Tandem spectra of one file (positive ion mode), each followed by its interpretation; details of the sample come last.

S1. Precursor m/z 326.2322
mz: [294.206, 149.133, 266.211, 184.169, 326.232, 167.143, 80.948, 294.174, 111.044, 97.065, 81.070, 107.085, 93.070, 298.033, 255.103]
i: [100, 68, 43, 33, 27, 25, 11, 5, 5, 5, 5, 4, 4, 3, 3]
annotation: ["C17H28NO3+ (CH4O lost)", "C11H17+", "C16H28NO2+ (C2H4O2 lost)", "C11H22NO+", "C18H32NO4+ (precursor)", "C11H19O+", null, null, "C6H7O2+", "C6H9O+", "C6H9+", "C8H11+", null, null, null]
Annotation?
The ion is C18H32NO4+. It comes off at 488 s.

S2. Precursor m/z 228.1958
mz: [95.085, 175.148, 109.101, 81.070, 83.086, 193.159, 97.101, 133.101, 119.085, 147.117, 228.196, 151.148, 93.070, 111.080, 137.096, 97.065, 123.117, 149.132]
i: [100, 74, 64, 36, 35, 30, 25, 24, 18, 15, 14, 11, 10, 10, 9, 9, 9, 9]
annotation: ["C7H11+", "C13H19+ (2 H2O + NH3 lost)", "C8H13+", "C6H9+", "C6H11+", "C13H21O+ (H2O + NH3 lost)", "C7H13+", "C10H13+ (C3H13NO2 lost)", "C9H11+", "C11H15+ (C2H11NO2 lost)", "C13H26NO2+ (precursor)", "C11H19+ (C2H7NO2 lost)", "C7H9+", "C7H11O+", null, "C6H9O+", "C9H15+", "C11H17+ (C2H9NO2 lost)"]
What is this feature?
The ion is C13H26NO2+. It comes off at 492 s.

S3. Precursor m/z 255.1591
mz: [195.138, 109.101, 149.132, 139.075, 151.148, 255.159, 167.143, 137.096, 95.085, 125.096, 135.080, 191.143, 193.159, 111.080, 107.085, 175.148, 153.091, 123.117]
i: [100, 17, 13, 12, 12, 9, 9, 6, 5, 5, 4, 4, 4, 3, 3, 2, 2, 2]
annotation: ["C12H19O2+ (C2H4O2 lost)", "C8H13+", "C11H17+", "C8H11O2+", "C11H19+", "C14H23O4+ (precursor)", "C11H19O+ (C3H4O3 lost)", "C9H13O+", "C7H11+", "C8H13O+", "C9H11O+", "C13H19O+ (CH2O2 + H2O lost)", null, null, null, null, null, null]
Annotation?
The ion is C14H23O4+. It comes off at 506 s.

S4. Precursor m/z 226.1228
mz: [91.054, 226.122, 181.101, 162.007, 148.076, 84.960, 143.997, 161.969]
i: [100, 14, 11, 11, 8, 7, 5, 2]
annotation: ["C7H7+", "C15H16NO+ (precursor)", "C14H13+ (CH3NO lost)", null, "C9H10NO+ (C6H6 lost)", null, null, null]
What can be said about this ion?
The ion is C15H16NO+. It comes off at 542 s.

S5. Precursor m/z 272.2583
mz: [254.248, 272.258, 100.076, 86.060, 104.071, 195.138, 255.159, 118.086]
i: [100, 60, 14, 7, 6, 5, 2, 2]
annotation: ["C16H32NO+ (H2O lost)", "C16H34NO2+ (precursor)", "C5H10NO+", "C4H8NO+", "C4H10NO2+", null, null, null]
Identity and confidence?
C16H34NO2+; most likely C16H33NO2 as [M+H]+. No structure assigned. It comes off at 544 s.
Possible structures for C16H33NO2 [M+H]+ (probability): CCCCCCCCCCCCN1CCOC(O)C1 (in silico) (0.11); not listed (0.89)

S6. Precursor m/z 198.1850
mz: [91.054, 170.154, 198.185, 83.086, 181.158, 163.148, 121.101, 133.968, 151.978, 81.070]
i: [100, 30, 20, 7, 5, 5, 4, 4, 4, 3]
annotation: ["C7H7+", "C10H20NO+ (C2H4 lost)", "C12H24NO+ (precursor)", "C6H11+", "C12H21O+ (NH3 lost)", "C12H19+ (H2O + NH3 lost)", null, null, null, null]
Which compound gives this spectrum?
C12H24NO+; most likely C12H23NO as [M+H]+. No structure assigned. It comes off at 546 s.
Possible structures for C12H23NO [M+H]+ (probability): Azacyclotridecan-2-one, O=C1CCCCCCCCCCCN1 (0.17); not listed (0.83)

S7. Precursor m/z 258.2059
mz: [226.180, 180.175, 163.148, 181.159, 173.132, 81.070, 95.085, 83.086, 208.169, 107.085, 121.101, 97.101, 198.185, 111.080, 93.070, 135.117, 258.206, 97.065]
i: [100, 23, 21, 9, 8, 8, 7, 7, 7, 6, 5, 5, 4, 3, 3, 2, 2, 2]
annotation: ["C13H24NO2+ (CH4O lost)", "C12H22N+ (C2H6O3 lost)", "C12H19+ (C2H9NO3 lost)", "C12H21O+ (C2H7NO2 lost)", "C13H17+ (CH11NO3 lost)", "C6H9+", "C7H11+", "C6H11+", "C13H22NO+ (CH6O2 lost)", "C8H11+", "C9H13+", "C7H13+", null, null, null, null, "C14H28NO3+ (precursor)", null]
Best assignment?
The ion is C14H28NO3+. It comes off at 547 s.

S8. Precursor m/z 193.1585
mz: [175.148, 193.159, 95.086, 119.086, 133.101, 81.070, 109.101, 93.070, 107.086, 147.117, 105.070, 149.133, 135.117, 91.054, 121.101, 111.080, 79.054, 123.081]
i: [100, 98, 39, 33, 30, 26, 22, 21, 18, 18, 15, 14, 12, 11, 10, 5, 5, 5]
annotation: ["C13H19+ (H2O lost)", "C13H21O+ (precursor)", "C7H11+ (C6H10O lost)", "C9H11+ (C4H10O lost)", "C10H13+ (C3H8O lost)", "C6H9+", "C8H13+ (C5H8O lost)", "C7H9+", "C8H11+ (C5H10O lost)", "C11H15+ (C2H6O lost)", "C8H9+ (C5H12O lost)", "C11H17+ (C2H4O lost)", "C10H15+ (C3H6O lost)", "C7H7+", "C9H13+ (C4H8O lost)", "C7H11O+ (C6H10 lost)", "C6H7+", "C8H11O+ (C5H10 lost)"]
Annotation?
The ion is C13H21O+. Possibly formed in the source. It comes off at 561 s.

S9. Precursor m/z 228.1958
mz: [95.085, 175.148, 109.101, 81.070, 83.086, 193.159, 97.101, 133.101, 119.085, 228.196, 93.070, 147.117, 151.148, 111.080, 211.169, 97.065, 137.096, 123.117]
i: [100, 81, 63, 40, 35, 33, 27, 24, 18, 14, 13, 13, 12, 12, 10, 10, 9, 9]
annotation: ["C7H11+", "C13H19+ (2 H2O + NH3 lost)", "C8H13+", "C6H9+", "C6H11+", "C13H21O+ (H2O + NH3 lost)", "C7H13+", "C10H13+ (C3H13NO2 lost)", "C9H11+", "C13H26NO2+ (precursor)", "C7H9+", "C11H15+ (C2H11NO2 lost)", "C11H19+ (C2H7NO2 lost)", "C7H11O+", "C13H23O2+ (NH3 lost)", "C6H9O+", null, "C9H15+"]
What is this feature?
The ion is C13H26NO2+. It comes off at 562 s.

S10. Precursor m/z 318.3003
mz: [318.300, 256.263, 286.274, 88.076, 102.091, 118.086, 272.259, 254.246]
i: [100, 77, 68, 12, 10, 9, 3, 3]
annotation: ["C18H40NO3+ (precursor)", "C16H34NO+ (C2H6O2 lost)", "C17H36NO2+ (CH4O lost)", "C4H10NO+", "C5H12NO+", "C5H12NO2+", null, null]
Identity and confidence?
The ion is C18H40NO3+. It comes off at 565 s.

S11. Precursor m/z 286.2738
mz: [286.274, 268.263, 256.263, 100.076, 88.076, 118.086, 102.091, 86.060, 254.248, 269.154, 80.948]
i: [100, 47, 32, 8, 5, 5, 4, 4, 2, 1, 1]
annotation: ["C17H36NO2+ (precursor)", "C17H34NO+ (H2O lost)", "C16H34NO+ (CH2O lost)", "C5H10NO+", "C4H10NO+", "C5H12NO2+", "C5H12NO+", "C4H8NO+", null, null, null]
Annotation?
The ion is C17H36NO2+. It comes off at 568 s.

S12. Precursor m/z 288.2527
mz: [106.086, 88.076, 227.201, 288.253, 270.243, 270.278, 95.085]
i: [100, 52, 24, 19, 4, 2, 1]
annotation: ["C4H12NO2+", "C4H10NO+", "C14H27O2+ (C2H7NO lost)", "C16H34NO3+ (precursor)", "C16H32NO2+ (H2O lost)", null, null]
Annotation?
Lauryl diethanolamide, CCCCCCCCCCCC(=O)N(CCO)CCO or a close isomer (C16H33NO3, [M+H]+). It comes off at 582 s.
Possible structures for C16H33NO3 [M+H]+ (probability): Lauryl diethanolamide, CCCCCCCCCCCC(=O)N(CCO)CCO (0.16); not listed (0.84)

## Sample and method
Instrument: Q Exactive
Method: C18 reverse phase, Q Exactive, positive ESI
Run type: blank
Project: Lab ETNP 2017 and 2018
